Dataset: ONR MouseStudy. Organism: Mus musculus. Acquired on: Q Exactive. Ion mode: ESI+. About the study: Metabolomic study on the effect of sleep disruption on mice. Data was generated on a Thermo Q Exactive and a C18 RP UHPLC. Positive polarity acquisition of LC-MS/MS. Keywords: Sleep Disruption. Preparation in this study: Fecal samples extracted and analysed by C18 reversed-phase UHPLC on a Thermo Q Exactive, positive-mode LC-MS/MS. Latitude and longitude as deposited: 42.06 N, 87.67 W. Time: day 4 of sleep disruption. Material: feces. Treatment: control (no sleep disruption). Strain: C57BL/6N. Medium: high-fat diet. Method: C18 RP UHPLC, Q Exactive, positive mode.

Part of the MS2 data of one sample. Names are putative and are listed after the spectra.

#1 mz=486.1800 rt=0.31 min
450.161|100% "C18H28NO12+ loss of 2 H2O", 468.171|99% "C18H30NO13+ loss of H2O", 288.108|47% "C12H18NO7+", 432.151|35% "C18H26NO11+ loss of 3 H2O", 306.119|31% "C12H20NO8+", 469.176|27%, 486.181|25% "C18H32NO14+ precursor", 97.029|22% "C5H5O2+", 451.165|22%, 240.086|17% "C11H14NO5+", 162.076|17% "C6H12NO4+", 174.077|16% "C7H12NO4+", 144.066|15% "C6H10NO3+", 99.044|15% "C5H7O2+", 81.034|15% "C5H5O+", 117.055|13% "C5H9O3+", 128.071|12% "C6H10NO2+", 85.029|12% "C4H5O2+", 69.034|11% "C4H5O+", 270.097|11%, 127.039|11% "C6H7O3+", 145.050|10% "C6H9O4+", 84.045|10% "C4H6NO+", 126.055|9% "C6H8NO2+", 289.111|9%, 433.155|9%, 138.055|9% "C7H8NO2+", 96.045|5% "C5H6NO+"
#2 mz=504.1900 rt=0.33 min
127.039|100% "C6H7O3+", 145.050|89% "C6H9O4+", 85.029|65% "C4H5O2+", 97.028|49% "C5H5O2+", 289.092|37%, 163.060|31% "C6H11O5+", 128.071|27%, 81.034|26% "C5H5O+", 99.044|25% "C5H7O2+", 109.029|21% "C6H5O2+", 117.055|11% "C5H9O3+", 468.169|11% "C18H30NO13+ loss of 2 H2O", 130.086|10%, 271.082|9% "C12H15O7+", 241.119|9%, 225.098|8% "C8H17O7+", 69.034|8% "C4H5O+", 486.185|8% "C18H32NO14+ loss of H2O", 84.081|7%, 504.190|7% "C18H34NO15+ precursor", 114.055|7%, 95.962|7%, 330.141|6% "C11H24NO10+", 101.071|6%, 180.033|6%, 83.115|6%, 287.346|6%, 58.066|6%
#3 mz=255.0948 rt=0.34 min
110.071|100%, 84.081|93% "C5H10N+", 123.055|89% "C6H7N2O+", 112.051|89%, 97.028|89% "C5H5O2+", 232.928|70%, 83.049|67% "C5H7O+", 255.095|65% "C9H16N2NaO5+ precursor", 156.052|63%, 84.960|58%, 70.065|55% "C4H8N+", 81.034|53% "C5H5O+", 188.103|43%, 85.028|43% "C4H5O2+", 180.051|42%, 124.040|41% "C6H6NO2+", 72.081|38% "C4H10N+", 69.034|37% "C4H5O+", 250.938|35%, 73.029|35% "C3H5O2+", 181.026|33%, 190.031|32%, 213.098|31%, 210.076|30%, 98.975|29%, 57.034|28% "C3H5O+", 129.102|28% "C6H13N2O+", 158.928|27%
#4 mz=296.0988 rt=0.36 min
296.099|100% "C11H14N5O5+ precursor", 152.057|97% "C5H6N5O+", 278.088|27% "C11H12N5O4+ loss of H2O", 159.028|21% "C6H7O5+", 232.083|12% "C10H10N5O2+ loss of CH2O2 + H2O", 84.081|11% "C5H10N+", 218.068|11% "C9H8N5O2+ loss of C2H6O3", 260.078|10% "C11H10N5O3+ loss of 2 H2O", 136.076|10% "C8H10NO+", 188.057|9%, 97.029|7% "C5H5O2+", 202.072|7%, 99.044|6% "C5H7O2+", 279.092|5%, 130.086|5%, 86.097|5%, 153.061|5%, 127.039|5% "C6H7O3+", 214.073|4%, 129.103|4%, 81.034|4%, 208.047|4%, 191.045|3%, 72.081|3%, 277.118|3%, 109.028|3%, 117.055|3%, 69.034|3%
#5 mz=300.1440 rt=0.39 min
150.091|100% "C9H12NO+", 121.065|71% "C8H9O+", 282.133|27% "C14H20NO5+ loss of H2O", 300.144|22% "C14H22NO6+ precursor", 151.095|10%, 84.081|6% "C5H10N+", 104.107|6% "C5H14NO+", 283.134|5%, 122.068|5%, 70.065|5% "C4H8N+", 72.081|4% "C4H10N+", 84.045|3%, 128.071|3%, 86.096|3%, 264.124|2%, 100.076|2%, 162.076|2%
#6 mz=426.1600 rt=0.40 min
390.140|100% "C16H24NO10+ loss of 2 H2O", 408.150|41% "C16H26NO11+ loss of H2O", 246.097|33% "C10H16NO6+", 391.143|20%, 121.065|18% "C8H9O+", 97.029|13% "C5H5O2+", 228.087|12% "C10H14NO5+", 86.097|11% "C5H12N+", 132.102|11% "C6H14NO2+", 409.156|10%, 342.118|10% "C15H20NO8+ loss of CH8O4", 372.129|10% "C16H22NO9+ loss of 3 H2O", 140.069|8%, 200.092|8% "C9H14NO4+", 102.055|8% "C4H8NO2+", 274.091|7% "C11H16NO7+", 130.050|5% "C5H8NO3+", 99.044|5% "C5H7O2+", 70.066|4% "C4H8N+", 182.082|4% "C9H12NO3+", 128.071|4% "C6H10NO2+", 84.081|3%, 180.066|3%, 127.039|3%, 117.055|3%, 247.101|3%, 210.077|3%, 130.087|3%
#7 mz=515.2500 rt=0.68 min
70.066|100% "C4H8N+", 302.134|99% "C12H20N3O6+", 155.082|30% "C7H11N2O2+", 186.124|12% "C8H16N3O2+", 86.097|11% "C5H12N+", 303.137|8%, 127.087|8% "C6H11N2O+", 327.866|6%, 71.069|6%, 175.120|6% "C6H15N4O2+", 455.771|6%, 242.150|6% "C11H20N3O3+", 187.102|6%, 72.081|5% "C4H10N+", 443.190|5% "C17H27N6O8+ loss of C4H8O", 214.119|5% "C9H16N3O3+", 91.927|5%, 164.809|5%, 141.069|5% "C11H9+", 60.046|4% "C2H6NO+"
#8 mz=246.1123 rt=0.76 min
121.065|100% "C8H9O+", 126.055|43% "C6H8NO2+", 72.081|37% "C4H10N+", 86.097|30%, 246.112|26% "C14H16NO3+ precursor", 132.102|17%, 124.087|16%, 84.081|14% "C5H10N+", 108.045|12% "C6H6NO+", 129.102|10%, 130.086|8% "C6H12NO2+", 122.068|8%, 147.113|7%, 116.071|6% "C5H10NO2+", 104.053|4%, 70.066|4%, 115.051|3%, 55.055|3%, 87.055|3%, 201.123|3%, 100.076|3%, 56.050|2%, 127.059|2%, 84.045|2%
#9 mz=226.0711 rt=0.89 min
226.071|100% "C10H12NO5+ precursor", 180.065|95% "C9H10NO3+ loss of CH2O2", 90.977|60%, 70.065|44% "C4H8N+", 182.081|43% "C9H12NO3+ loss of CO2", 152.071|30% "C8H10NO2+ loss of C2H2O3", 203.022|26%, 136.076|24% "C8H10NO+ loss of C2H2O4", 181.069|16%, 184.969|15%, 203.939|14%, 208.061|13% "C10H10NO4+ loss of H2O", 221.033|12%, 139.003|7%, 208.943|6%, 185.012|5%, 166.058|5%, 86.097|5%, 95.085|4% "C7H11+", 165.055|4% "C9H9O3+ loss of CH3NO2", 201.972|4%, 84.959|3%, 58.066|3%, 121.065|3%, 93.070|3%, 162.056|3%, 183.085|3%, 107.049|3%
#10 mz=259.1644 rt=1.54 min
114.091|100% "C6H12NO+", 86.097|22% "C5H12N+", 72.081|16% "C4H10N+", 259.168|14% "C12H23N2O4+ precursor", 128.071|12% "C6H10NO2+", 84.081|12% "C5H10N+", 129.102|9% "C6H13N2O+", 70.065|5% "C4H8N+", 242.139|5%, 147.113|5% "C6H15N2O2+", 115.095|5%, 130.086|4% "C6H12NO2+", 56.965|4%, 217.960|4%, 234.952|3%, 143.117|3% "C7H15N2O+", 214.145|3%, 121.065|3%, 120.080|3%, 90.022|3%, 181.085|3% "C10H13O3+ loss of C2H10N2O", 61.080|2%, 157.008|2%
#11 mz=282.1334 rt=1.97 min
137.060|100% "C8H9O2+", 179.070|96% "C10H11O3+", 86.060|76% "C4H8NO+", 104.071|40% "C4H10NO2+", 86.096|19% "C5H12N+", 120.081|16% "C8H10N+", 87.044|13% "C4H7O2+", 84.081|11% "C5H10N+", 144.081|10% "C10H10N+", 70.066|10% "C4H8N+", 138.063|9%, 282.133|9% "C14H20NO5+ precursor", 180.074|8%, 130.087|4% "C6H12NO2+", 147.113|4%, 89.060|3%, 129.102|3%, 87.063|3%, 157.102|3%, 97.065|3%, 95.086|3%, 107.086|3%, 133.086|2%, 232.928|2%, 81.070|2%, 91.054|2%, 204.134|2%
#12 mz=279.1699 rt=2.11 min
86.097|100% "C5H12N+", 191.070|15% "C11H11O3+ loss of C4H12N2", 204.044|11%, 166.086|9% "C9H12NO2+", 149.024|9% "C8H5O3+", 120.081|7% "C8H10N+", 69.070|6% "C5H9+", 80.948|6%, 257.081|4%, 84.081|3%, 279.169|3% "C15H23N2O3+ precursor", 87.100|3%, 130.087|3%, 72.081|3%, 156.011|3%, 192.073|3%, 124.088|3%, 213.922|3%, 108.045|3%, 70.066|2%, 256.908|2%, 107.049|2%, 231.935|2%
#13 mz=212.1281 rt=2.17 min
124.076|100% "C7H10NO+ loss of C4H8O2", 212.130|19% "C11H18NO3+ precursor", 138.091|18% "C8H12NO+ loss of C3H6O2", 125.079|10%, 194.117|9% "C11H16NO2+ loss of H2O", 152.007|7%, 88.076|7% "C4H10NO+", 126.091|7% "C7H12NO+ loss of C4H6O2", 166.123|6% "C10H16NO+ loss of CH2O2", 70.066|5% "C4H8N+", 107.085|3%, 135.117|3%, 81.070|2%, 83.022|2%, 96.081|2%, 87.044|2%
#14 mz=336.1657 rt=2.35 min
199.096|100% "C10H15O4+", 181.086|84% "C10H13O3+", 167.070|82% "C9H11O3+", 139.075|80% "C8H11O2+", 185.081|78% "C9H13O4+", 86.097|27%, 135.080|25% "C9H11O+", 301.128|21% "C14H21O7+ loss of H2O + NH3", 153.091|20% "C9H13O2+", 214.108|15% "C10H16NO4+", 70.065|14%, 93.070|12% "C7H9+", 163.075|12% "C10H11O2+", 248.066|11%, 124.076|11%, 200.100|11%, 120.081|10%, 196.097|10%, 84.081|9%, 182.089|9%, 186.084|9%, 99.044|8% "C5H7O2+", 168.074|8%, 121.065|7% "C8H9O+", 111.080|7% "C7H11O+", 140.079|7%, 72.081|7%, 219.138|4%
#15 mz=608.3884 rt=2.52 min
89.060|100% "C4H9O2+", 133.086|55% "C6H13O3+", 177.112|18% "C8H17O4+", 86.097|12%, 70.065|11%, 87.044|11% "C4H7O2+", 136.076|5%, 72.081|3%, 120.081|2%
#16 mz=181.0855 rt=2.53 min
135.080|100% "C9H11O+ loss of CH2O2", 153.091|75% "C9H13O2+ loss of CO", 93.070|42% "C7H9+ loss of C3H4O3", 181.086|40% "C10H13O3+ precursor", 139.075|34% "C8H11O2+ loss of C2H2O", 67.055|24% "C5H7+", 111.080|23% "C7H11O+ loss of C3H2O2", 107.085|16% "C8H11+ loss of C2H2O3", 121.065|15% "C8H9O+ loss of C2H4O2", 117.070|15% "C9H9+ loss of CH2O2 + H2O", 79.054|14% "C6H7+", 55.018|14% "C3H3O+", 83.049|13% "C5H7O+ loss of C5H6O2", 109.101|13% "C8H13+ loss of C2O3", 111.968|11%, 81.070|10% "C6H9+", 163.075|9% "C10H11O2+ loss of H2O", 91.054|9% "C7H7+ loss of C3H6O3", 136.084|9%, 83.086|8% "C6H11+ loss of C4H2O3", 140.068|8%, 55.055|7% "C4H7+", 176.981|7%, 111.044|7% "C6H7O2+ loss of C4H6O", 154.095|7%, 107.049|7% "C7H7O+ loss of C3H6O2", 119.086|5% "C9H11+ loss of CH2O3", 56.965|5%
#17 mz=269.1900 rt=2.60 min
269.190|100% "C19H25O+ precursor", 241.195|79% "C18H25+ loss of CO", 145.101|54% "C11H13+", 143.086|54% "C11H11+", 95.086|53% "C7H11+", 251.181|46% "C19H23+ loss of H2O", 155.086|38% "C12H11+", 215.144|37% "C15H19O+ loss of C4H6", 107.086|37% "C8H11+", 147.117|26% "C11H15+", 93.070|25% "C7H9+", 187.111|24% "C13H15O+ loss of C6H10", 157.101|24% "C12H13+", 105.070|24% "C8H9+", 131.085|22% "C10H11+", 251.127|21%, 242.198|20%, 133.101|20% "C10H13+", 107.049|19% "C7H7O+", 233.117|19%, 81.070|18% "C6H9+", 185.133|18% "C14H17+ loss of C5H8O", 197.133|17% "C15H17+ loss of C4H8O", 159.117|15% "C12H15+", 252.159|15%, 205.122|14%, 252.182|13%, 109.102|13% "C8H13+"
#18 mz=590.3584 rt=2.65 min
70.066|100% "C4H8N+", 233.129|64% "C13H17N2O2+", 378.203|58% "C19H28N3O5+", 261.123|46% "C14H17N2O3+", 86.097|39% "C5H12N+", 136.076|35% "C8H10NO+", 72.081|27% "C4H10N+", 379.206|17%, 281.150|15% "C14H21N2O4+", 120.081|8% "C8H10N+", 84.045|7% "C4H6NO+", 129.102|6% "C6H13N2O+", 185.166|6% "C10H21N2O+", 262.124|4%, 580.843|4%, 140.068|4%, 417.234|4% "C18H33N4O7+", 116.070|4%, 101.071|4%, 71.069|4%, 408.178|4%, 569.802|4%, 213.161|4%, 170.888|4%, 143.118|3%, 91.927|3%, 218.827|3%, 110.072|3%
#19 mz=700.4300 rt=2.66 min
169.133|100% "C9H17N2O+", 70.066|89% "C4H8N+", 72.081|62% "C4H10N+", 86.097|58% "C5H12N+", 197.128|47% "C10H17N2O2+", 429.268|28%, 233.150|27%, 157.098|21% "C7H13N2O2+", 213.123|19% "C10H17N2O3+", 284.160|19%, 298.175|18%, 185.129|18% "C9H17N2O2+", 120.081|17% "C8H10N+", 185.092|16% "C8H13N2O3+", 157.134|15% "C8H17N2O+", 266.149|15% "C13H20N3O3+", 201.124|9% "C9H17N2O3+", 280.167|8% "C14H22N3O3+", 187.144|8% "C9H19N2O2+", 127.086|7% "C6H11N2O+", 91.928|7%, 440.285|7%, 468.280|7%, 74.061|6% "C3H8NO+", 516.304|6% "C23H42N5O8+", 155.082|5% "C7H11N2O2+", 254.150|5% "C12H20N3O3+", 140.069|5%
#20 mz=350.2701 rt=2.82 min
350.269|100% "C21H36NO3+ precursor", 91.054|40% "C7H7+", 258.207|18% "C14H28NO3+ loss of C7H8", 58.066|11% "C3H8N+", 315.193|7%, 242.212|6% "C14H28NO2+", 90.977|5%, 297.184|5%, 269.190|4% "C19H25O+ loss of C2H11NO2", 81.070|4% "C6H9+", 259.208|4%, 92.058|3%, 121.101|3% "C9H13+", 95.085|3% "C7H11+", 93.070|2% "C7H9+", 133.101|2%, 107.085|2%, 251.181|2%, 120.081|1%, 109.101|1%, 84.081|1%, 86.097|1%, 196.097|1%, 105.070|1%, 107.049|1%, 143.085|1%, 161.133|1%, 331.227|1%

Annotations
1 (486.1800): Composition C18H32NO14+; not identified further.
2 (504.1900): Composition C18H34NO15+; not identified further.
3 (255.0948): C9H16N2NaO5+; most likely C9H16N2O5 as [M+Na]+. No structure assigned. This ion alone may not settle the call.
4 (296.0988): Composition C11H14N5O5+; not identified further. This ion alone may not settle the call.
5 (300.1440): C14H22NO6+; most likely C14H21NO6 as [M+H]+. No structure assigned.
Structure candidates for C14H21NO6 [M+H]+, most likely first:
- 0.07 OCC1OC(O)(CNCCc2ccc(O)cc2)C(O)C1O (in silico)
- 0.07 O=C(CNCCc1ccc(O)cc1)C(O)C(O)C(O)CO (in silico)
- 0.86 not listed
6 (426.1600): Composition C16H28NO12+; not identified further.
7 (515.2500): C21H35N6O9+; most likely C21H34N6O9 as [M+H]+. No structure assigned.
Structure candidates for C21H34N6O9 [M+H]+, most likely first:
- 0.21 CC(C)C(NC(=O)C(N)CC(N)=O)C(=O)N1CCCC1C(=O)NCC(=O)NC(CCC(=O)O)C(=O)O (in silico)
- 0.79 not listed
8 (246.1123): Composition C14H16NO3+; not identified further.
9 (226.0711): C10H12NO5+; most likely C10H11NO5 as [M+H]+. No structure assigned.
10 (259.1644): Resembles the [M+H]+ spectrum of H-Pro-Val-OH (CC(C)C(NC(=O)C1CCCN1)C(=O)O, m/z 215.1390); the precursor differs by +C2H4O. Likely C12H22N2O4, observed as [M+H]+. Treat the relationship as a lead only.
11 (282.1334): C14H20NO5+; most likely C14H19NO5 as [M+H]+. No structure assigned.
Structure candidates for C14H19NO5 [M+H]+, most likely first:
- 0.48 COc1cc(CCC(=O)NCCCC(=O)O)ccc1O
- 0.52 not listed
12 (279.1699): C15H23N2O3+; most likely C15H22N2O3 as [M+H]+. No structure assigned.
Structure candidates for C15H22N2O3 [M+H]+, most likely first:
- 0.16 H-Ile-Phe, CCC(C)C(N)C(=O)NC(Cc1ccccc1)C(=O)O
- 0.12 H-Leu-Phe-OH, CC(C)CC(N)C(=O)NC(Cc1ccccc1)C(=O)O
- 0.72 not listed
13 (212.1281): Composition C11H18NO3+; not identified further.
14 (336.1657): Composition C14H26NO8+; not identified further.
15 (608.3884): Composition C26H58NO14+; not identified further. Likely class: Organooxygen compounds.
16 (181.0855): Composition C10H13O3+; not identified further.
17 (269.1900): Composition C19H25O+; not identified further.
18 (590.3584): C30H48N5O7+; most likely C30H47N5O7 as [M+H]+. No structure assigned. Likely class: Polypeptides.
Structure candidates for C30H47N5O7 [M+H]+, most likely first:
- 0.09 CC(C)CC(N)C(=O)NC(C(=O)N1CCCC1C(=O)NC(Cc1ccc(O)cc1)C(=O)NC(C(=O)O)C(C)C)C(C)C (in silico)
- 0.06 CCC(C)C(NC(=O)C(N)C(C)C)C(=O)N1CCCC1C(=O)NC(Cc1ccc(O)cc1)C(=O)NC(C(=O)O)C(C)C (in silico)
- 0.85 not listed
19 (700.4300): C32H58N7O10+; most likely C32H57N7O10 as [M+H]+. No structure assigned.
20 (350.2701): Composition C21H36NO3+; not identified further.
